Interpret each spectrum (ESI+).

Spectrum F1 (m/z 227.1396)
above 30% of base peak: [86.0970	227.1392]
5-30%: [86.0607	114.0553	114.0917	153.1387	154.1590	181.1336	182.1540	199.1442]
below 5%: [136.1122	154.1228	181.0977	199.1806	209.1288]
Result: Composition C11H19N2O3+; not identified further. Class: Carboxylic acids and derivatives. RT 382 s.
Fragment ions: 227.1392: C11H19N2O3+ precursor; 209.1288: C11H17N2O2+ (loss of H2O); 199.1442: C10H19N2O2+ (loss of CO); 181.1336: C10H17N2O+ (loss of CH2O2); 181.0977: C9H13N2O2+ (loss of C2H6O); 153.1387: C9H17N2+ (loss of C2H2O3); 114.0917: C6H12NO+; 114.0553: C5H8NO2+; 86.0970: C5H12N+; 86.0607: C4H8NO+

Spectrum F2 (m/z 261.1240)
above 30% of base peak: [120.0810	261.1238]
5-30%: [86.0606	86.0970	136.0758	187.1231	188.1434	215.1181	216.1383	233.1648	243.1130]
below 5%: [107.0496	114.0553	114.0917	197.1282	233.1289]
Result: C14H17N2O3+; most likely C14H16N2O3 as [M+H]+. No structure assigned. Class: Carboxylic acids and derivatives. RT 369 s.
Candidates for C14H16N2O3 [M+H]+, with the chance of each: cyclo(Phe-4-Hyp), O=C1C(Cc2ccccc2)N=C(O)C2CC(O)CN12 (0.26); cyclo(-L-Phe-D-6-Hyp), O=C1C(Cc2ccccc2)N=C(O)C2(O)CCCN12 (0.10); 3S-hydroxylcyclo(S-Pro-S-Phe), O=C1NC(Cc2ccccc2)C(=O)N2C(O)CCC12 (0.04); something else (0.60)
Fragment ions: 261.1238: C14H17N2O3+ precursor; 243.1130: C14H15N2O2+ (loss of H2O); 233.1289: C13H17N2O2+ (loss of CO); 215.1181: C13H15N2O+ (loss of CH2O2); 187.1231: C12H15N2+ (loss of C2H2O3); 136.0758: C8H10NO+; 120.0810: C8H10N+; 114.0553: C5H8NO2+; 86.0970: C5H12N+; 86.0606: C4H8NO+

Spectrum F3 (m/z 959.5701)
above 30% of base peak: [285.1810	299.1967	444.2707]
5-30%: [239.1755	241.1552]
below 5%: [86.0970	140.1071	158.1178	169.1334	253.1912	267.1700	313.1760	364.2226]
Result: Unassigned. RT 363 s.

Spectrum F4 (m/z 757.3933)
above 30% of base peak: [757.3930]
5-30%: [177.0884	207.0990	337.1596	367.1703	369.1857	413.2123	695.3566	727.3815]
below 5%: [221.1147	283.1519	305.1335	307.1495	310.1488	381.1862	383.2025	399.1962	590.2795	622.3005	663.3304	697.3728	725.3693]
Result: Not annotated. RT 379 s.

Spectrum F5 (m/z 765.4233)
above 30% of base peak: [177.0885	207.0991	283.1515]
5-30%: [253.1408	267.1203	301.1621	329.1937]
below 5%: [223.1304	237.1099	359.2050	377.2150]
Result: No annotation. RT 370 s.

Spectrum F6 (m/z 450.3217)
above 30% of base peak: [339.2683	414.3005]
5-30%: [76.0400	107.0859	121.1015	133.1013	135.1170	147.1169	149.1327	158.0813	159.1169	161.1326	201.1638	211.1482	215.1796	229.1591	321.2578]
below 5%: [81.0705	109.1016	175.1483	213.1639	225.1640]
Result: [M+H]+ of C26H43NO5: Glycoursodeoxycholic acid, CC(CCC(=O)NCC(=O)O)C1CCC2C3C(O)CC4CC(O)CCC4(C)C3CCC12C, or an isomer much like it. Class: Steroids and steroid derivatives. RT 364 s.
Candidates for C26H43NO5 [M+H]+, with the chance of each: glycodeoxycholic acid, CC(CCC(=O)NCC(=O)O)C1CCC2C3CCC4CC(O)CCC4(C)C3CC(O)C12C (0.30); Glycoursodeoxycholic acid, CC(CCC(=O)NCC(=O)O)C1CCC2C3C(O)CC4CC(O)CCC4(C)C3CCC12C (0.11); something else (0.59)
Fragment ions: 414.3005: C26H40NO3+ (loss of 2 H2O); 339.2683: C24H35O+; 321.2578: C24H33+; 229.1591: C16H21O+; 225.1640: C17H21+; 215.1796: C16H23+; 213.1639: C16H21+; 211.1482: C16H19+; 201.1638: C15H21+; 175.1483: C13H19+; 161.1326: C12H17+; 159.1169: C12H15+; 158.0813: C7H12NO3+; 149.1327: C11H17+; 147.1169: C11H15+; 135.1170: C10H15+; 133.1013: C10H13+; 121.1015: C9H13+; 109.1016: C8H13+; 107.0859: C8H11+; 81.0705: C6H9+; 76.0400: C2H6NO2+

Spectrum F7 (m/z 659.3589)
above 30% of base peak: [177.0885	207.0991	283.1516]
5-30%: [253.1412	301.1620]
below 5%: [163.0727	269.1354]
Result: No confident match or formula. RT 374 s.

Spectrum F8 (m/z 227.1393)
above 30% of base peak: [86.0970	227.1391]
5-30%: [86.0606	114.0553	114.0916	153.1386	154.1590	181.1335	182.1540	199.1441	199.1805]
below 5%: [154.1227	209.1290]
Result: Composition C11H19N2O3+; not identified further. Class: Carboxylic acids and derivatives. RT 364 s.
Fragment ions: 227.1391: C11H19N2O3+ precursor; 209.1290: C11H17N2O2+ (loss of H2O); 199.1441: C10H19N2O2+ (loss of CO); 181.1335: C10H17N2O+ (loss of CH2O2); 153.1386: C9H17N2+ (loss of C2H2O3); 114.0916: C6H12NO+; 114.0553: C5H8NO2+; 86.0970: C5H12N+; 86.0606: C4H8NO+

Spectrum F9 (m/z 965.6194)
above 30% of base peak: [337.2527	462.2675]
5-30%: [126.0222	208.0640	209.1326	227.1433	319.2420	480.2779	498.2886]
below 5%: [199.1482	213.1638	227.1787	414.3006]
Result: Not annotated. RT 359 s.

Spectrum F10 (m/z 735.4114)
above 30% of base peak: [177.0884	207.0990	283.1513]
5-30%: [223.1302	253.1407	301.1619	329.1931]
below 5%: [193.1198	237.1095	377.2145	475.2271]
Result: Unknown. RT 366 s.

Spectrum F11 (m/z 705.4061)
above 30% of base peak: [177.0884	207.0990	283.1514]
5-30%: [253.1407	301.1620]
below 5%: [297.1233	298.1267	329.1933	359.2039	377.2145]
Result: Unassigned. RT 380 s.

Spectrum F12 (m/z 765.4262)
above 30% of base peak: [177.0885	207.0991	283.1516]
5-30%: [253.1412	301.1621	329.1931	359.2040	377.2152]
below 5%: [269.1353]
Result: Unknown. RT 382 s.

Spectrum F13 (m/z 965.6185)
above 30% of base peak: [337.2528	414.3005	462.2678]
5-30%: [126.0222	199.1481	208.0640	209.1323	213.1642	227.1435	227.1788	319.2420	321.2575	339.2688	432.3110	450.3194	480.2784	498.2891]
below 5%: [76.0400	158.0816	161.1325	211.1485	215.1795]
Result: No annotation. RT 366 s.

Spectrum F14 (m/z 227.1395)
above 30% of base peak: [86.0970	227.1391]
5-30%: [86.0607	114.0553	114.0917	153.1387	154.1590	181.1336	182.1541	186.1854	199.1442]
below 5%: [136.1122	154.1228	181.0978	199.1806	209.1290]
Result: Composition C11H19N2O3+; not identified further. Class: Carboxylic acids and derivatives. RT 375 s.
Fragment ions: 227.1391: C11H19N2O3+ precursor; 209.1290: C11H17N2O2+ (loss of H2O); 199.1442: C10H19N2O2+ (loss of CO); 181.1336: C10H17N2O+ (loss of CH2O2); 153.1387: C9H17N2+ (loss of C2H2O3); 114.0917: C6H12NO+; 114.0553: C5H8NO2+; 86.0970: C5H12N+; 86.0607: C4H8NO+

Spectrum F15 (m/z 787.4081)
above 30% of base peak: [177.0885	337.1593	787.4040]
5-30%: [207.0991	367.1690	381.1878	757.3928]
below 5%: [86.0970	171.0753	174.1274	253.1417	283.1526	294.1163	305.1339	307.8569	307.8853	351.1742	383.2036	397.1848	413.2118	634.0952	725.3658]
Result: No annotation. RT 371 s.

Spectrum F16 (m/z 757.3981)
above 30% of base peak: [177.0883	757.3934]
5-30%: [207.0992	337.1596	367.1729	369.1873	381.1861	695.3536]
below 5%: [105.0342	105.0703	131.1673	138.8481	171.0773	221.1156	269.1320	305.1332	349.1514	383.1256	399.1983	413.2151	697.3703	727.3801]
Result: Unknown. RT 382 s.

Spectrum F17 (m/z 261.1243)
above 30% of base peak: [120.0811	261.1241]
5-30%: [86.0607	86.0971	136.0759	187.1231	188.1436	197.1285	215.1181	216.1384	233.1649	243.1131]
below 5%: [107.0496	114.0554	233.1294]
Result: C14H17N2O3+; most likely C14H16N2O3 as [M+H]+. No structure assigned. Class: Carboxylic acids and derivatives. RT 375 s.
Candidates for C14H16N2O3 [M+H]+, with the chance of each: cyclo(Phe-4-Hyp), O=C1C(Cc2ccccc2)N=C(O)C2CC(O)CN12 (0.26); cyclo(-L-Phe-D-6-Hyp), O=C1C(Cc2ccccc2)N=C(O)C2(O)CCCN12 (0.10); 3S-hydroxylcyclo(S-Pro-S-Phe), O=C1NC(Cc2ccccc2)C(=O)N2C(O)CCC12 (0.04); something else (0.60)
Fragment ions: 261.1241: C14H17N2O3+ precursor; 243.1131: C14H15N2O2+ (loss of H2O); 233.1294: C13H17N2O2+ (loss of CO); 215.1181: C13H15N2O+ (loss of CH2O2); 187.1231: C12H15N2+ (loss of C2H2O3); 136.0759: C8H10NO+; 120.0811: C8H10N+; 114.0554: C5H8NO2+; 86.0971: C5H12N+; 86.0607: C4H8NO+

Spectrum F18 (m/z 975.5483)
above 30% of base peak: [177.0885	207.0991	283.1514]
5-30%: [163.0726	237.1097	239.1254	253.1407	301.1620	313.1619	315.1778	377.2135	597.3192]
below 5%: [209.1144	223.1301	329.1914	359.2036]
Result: Not annotated. RT 386 s.

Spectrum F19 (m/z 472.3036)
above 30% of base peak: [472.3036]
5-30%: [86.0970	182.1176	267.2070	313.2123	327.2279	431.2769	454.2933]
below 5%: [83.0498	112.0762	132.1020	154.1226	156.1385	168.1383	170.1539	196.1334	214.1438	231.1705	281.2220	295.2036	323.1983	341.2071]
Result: [M+Na]+ of C26H43NO5: Glycoursodeoxycholic acid, CC(CCC(=O)NCC(=O)O)C1CCC2C3C(O)CC4CC(O)CCC4(C)C3CCC12C, or an isomer much like it. Class: Steroids and steroid derivatives. Another ion of the same compound would help confirm this. RT 360 s.
Fragment ions: 472.3036: C26H43NNaO5+ precursor; 454.2933: C26H41NNaO4+ (loss of H2O); 431.2769: C24H40NaO5+ (loss of C2H3N); 341.2071: C20H30NaO3+; 327.2279: C20H32NaO2+; 323.1983: C20H28NaO2+; 313.2123: C19H30NaO2+; 295.2036: C19H28NaO+; 214.1438: C11H20NO3+; 196.1334: C11H18NO2+; 182.1176: C10H16NO2+; 170.1539: C10H20NO+; 168.1383: C10H18NO+; 156.1385: C9H18NO+; 154.1226: C9H16NO+; 132.1020: C6H14NO2+; 112.0762: C6H10NO+; 86.0970: C5H12N+; 83.0498: C5H7O+

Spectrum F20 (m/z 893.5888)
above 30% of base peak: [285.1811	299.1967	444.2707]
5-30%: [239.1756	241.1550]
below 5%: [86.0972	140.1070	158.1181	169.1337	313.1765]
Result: No annotation. RT 364 s.

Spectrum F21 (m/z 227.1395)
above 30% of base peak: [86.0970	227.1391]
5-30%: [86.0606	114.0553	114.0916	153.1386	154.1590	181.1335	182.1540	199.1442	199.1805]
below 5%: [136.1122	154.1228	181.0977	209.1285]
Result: Composition C11H19N2O3+; not identified further. Class: Carboxylic acids and derivatives. RT 369 s.
Fragment ions: 227.1391: C11H19N2O3+ precursor; 199.1442: C10H19N2O2+ (loss of CO); 181.1335: C10H17N2O+ (loss of CH2O2); 153.1386: C9H17N2+ (loss of C2H2O3); 114.0916: C6H12NO+; 114.0553: C5H8NO2+; 86.0970: C5H12N+; 86.0606: C4H8NO+

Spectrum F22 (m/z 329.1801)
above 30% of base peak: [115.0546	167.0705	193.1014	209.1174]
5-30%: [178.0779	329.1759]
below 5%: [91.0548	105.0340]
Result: Unassigned. RT 384 s.

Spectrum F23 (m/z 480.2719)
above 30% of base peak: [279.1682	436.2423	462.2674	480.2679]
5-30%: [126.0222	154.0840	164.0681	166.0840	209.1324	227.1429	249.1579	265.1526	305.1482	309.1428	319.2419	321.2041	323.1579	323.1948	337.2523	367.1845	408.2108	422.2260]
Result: No annotation. RT 371 s.

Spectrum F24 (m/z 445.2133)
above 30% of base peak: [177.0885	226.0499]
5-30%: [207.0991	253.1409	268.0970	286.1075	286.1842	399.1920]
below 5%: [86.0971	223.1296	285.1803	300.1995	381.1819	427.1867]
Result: Not annotated. RT 379 s.

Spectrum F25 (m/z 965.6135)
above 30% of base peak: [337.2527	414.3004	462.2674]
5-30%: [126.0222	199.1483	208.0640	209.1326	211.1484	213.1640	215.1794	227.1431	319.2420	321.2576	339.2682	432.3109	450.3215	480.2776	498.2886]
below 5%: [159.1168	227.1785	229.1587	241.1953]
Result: No confident match or formula. RT 363 s.

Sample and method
Organism: Alteromonas
MS platform: Q Exactive
Preparation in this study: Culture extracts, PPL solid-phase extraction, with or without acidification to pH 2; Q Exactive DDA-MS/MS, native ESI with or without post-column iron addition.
Medium: iron-supplemented medium
Extract: PPL SPE, not acidified
Genotype: wild type
Dataset: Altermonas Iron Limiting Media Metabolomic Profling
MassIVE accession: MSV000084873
